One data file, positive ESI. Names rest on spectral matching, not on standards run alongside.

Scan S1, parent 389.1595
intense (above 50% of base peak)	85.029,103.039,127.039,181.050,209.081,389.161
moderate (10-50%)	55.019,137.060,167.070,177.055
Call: Ion formula C21H25O7+; adduct and structure open. Collision energy 27.5.
Peak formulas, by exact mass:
  m/z 55.019 C3H3O+
  m/z 85.029 C4H5O2+
  m/z 103.039 C4H7O3+
  m/z 127.039 C6H7O3+
  m/z 137.060 C8H9O2+
  m/z 167.070 C9H11O3+
  m/z 177.055 C10H9O3+
  m/z 181.050 C9H9O4+
  m/z 209.081 C11H13O4+
  m/z 389.161 C21H25O7+ precursor

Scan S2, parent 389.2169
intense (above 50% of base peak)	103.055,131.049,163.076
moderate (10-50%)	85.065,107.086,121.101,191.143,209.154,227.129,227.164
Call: Likely formula C19H32O8 ([M+H]+, ion C19H33O8+). Collision energy 27.5.
Peak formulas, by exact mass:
  m/z 85.065 C5H9O+
  m/z 103.055 C8H7+
  m/z 107.086 C8H11+
  m/z 121.101 C9H13+
  m/z 131.049 C9H7O+
  m/z 163.076 C10H11O2+
  m/z 191.143 C13H19O+
  m/z 209.154 C13H21O2+
  m/z 227.129 C12H19O4+
  m/z 227.164 C13H23O3+

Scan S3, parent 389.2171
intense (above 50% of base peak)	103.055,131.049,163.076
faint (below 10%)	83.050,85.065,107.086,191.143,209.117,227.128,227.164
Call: Likely formula C19H32O8 ([M+H]+, ion C19H33O8+). Collision energy 27.5.
Peak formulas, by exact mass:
  m/z 83.050 C5H7O+
  m/z 85.065 C5H9O+
  m/z 103.055 C8H7+
  m/z 107.086 C8H11+
  m/z 131.049 C9H7O+
  m/z 163.076 C10H11O2+
  m/z 191.143 C13H19O+
  m/z 209.117 C12H17O3+
  m/z 227.128 C12H19O4+
  m/z 227.164 C13H23O3+

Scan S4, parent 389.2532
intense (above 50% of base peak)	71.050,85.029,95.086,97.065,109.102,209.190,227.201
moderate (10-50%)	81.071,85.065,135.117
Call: Likely formula C20H36O7 ([M+H]+, ion C20H37O7+). Collision energy 27.5.
Peak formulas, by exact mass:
  m/z 71.050 C4H7O+
  m/z 81.071 C6H9+
  m/z 85.029 C4H5O2+
  m/z 85.065 C5H9O+
  m/z 95.086 C7H11+
  m/z 97.065 C6H9O+
  m/z 109.102 C8H13+
  m/z 135.117 C10H15+
  m/z 209.190 C14H25O+
  m/z 227.201 C14H27O2+

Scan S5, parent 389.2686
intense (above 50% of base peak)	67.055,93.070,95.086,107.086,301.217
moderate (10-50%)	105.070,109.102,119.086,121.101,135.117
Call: The ion is best explained as C24H37O4+. Collision energy 27.5.
Peak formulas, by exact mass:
  m/z 67.055 C5H7+
  m/z 93.070 C7H9+
  m/z 95.086 C7H11+
  m/z 105.070 C8H9+
  m/z 107.086 C8H11+
  m/z 109.102 C8H13+
  m/z 119.086 C9H11+
  m/z 121.101 C9H13+
  m/z 135.117 C10H15+
  m/z 301.217 C20H29O2+ loss of C4H8O2

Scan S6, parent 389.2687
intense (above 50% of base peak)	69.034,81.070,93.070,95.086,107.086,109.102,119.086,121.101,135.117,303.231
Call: Ion formula C24H37O4+; adduct and structure open. Collision energy 27.5.
Peak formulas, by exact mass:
  m/z 69.034 C4H5O+
  m/z 81.070 C6H9+
  m/z 93.070 C7H9+
  m/z 95.086 C7H11+
  m/z 107.086 C8H11+
  m/z 109.102 C8H13+
  m/z 119.086 C9H11+
  m/z 121.101 C9H13+
  m/z 135.117 C10H15+
  m/z 303.231 C20H31O2+ loss of C4H6O2

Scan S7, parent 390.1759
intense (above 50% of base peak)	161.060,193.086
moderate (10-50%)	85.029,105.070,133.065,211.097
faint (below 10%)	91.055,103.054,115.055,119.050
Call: Putatively Syringin (C17H24O9, [M+NH4]+): COc1cc(C=CCO)cc(OC)c1OC1OC(CO)C(O)C(O)C1O Stereochemistry is not determined. Collision energy 27.5.
Peak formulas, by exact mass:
  m/z 85.029 C4H5O2+
  m/z 91.055 C7H7+
  m/z 103.054 C8H7+
  m/z 105.070 C8H9+
  m/z 115.055 C9H7+
  m/z 119.050 C8H7O+
  m/z 133.065 C9H9O+
  m/z 161.060 C10H9O2+
  m/z 193.086 C11H13O3+
  m/z 211.097 C11H15O4+

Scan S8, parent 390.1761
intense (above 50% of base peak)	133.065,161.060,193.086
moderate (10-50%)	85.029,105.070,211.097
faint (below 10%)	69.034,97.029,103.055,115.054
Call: C17H24O9, [M+NH4]+: Syringin or an isomer (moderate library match). COc1cc(C=CCO)cc(OC)c1OC1OC(CO)C(O)C(O)C1O. Collision energy 27.5.
Peak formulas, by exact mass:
  m/z 85.029 C4H5O2+
  m/z 97.029 C5H5O2+
  m/z 103.055 C8H7+
  m/z 105.070 C8H9+
  m/z 115.054 C9H7+
  m/z 133.065 C9H9O+
  m/z 161.060 C10H9O2+
  m/z 193.086 C11H13O3+
  m/z 211.097 C11H15O4+

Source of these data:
Organism listed for the study: Solidago canadensis
Instrument: Q Exactive
Dataset: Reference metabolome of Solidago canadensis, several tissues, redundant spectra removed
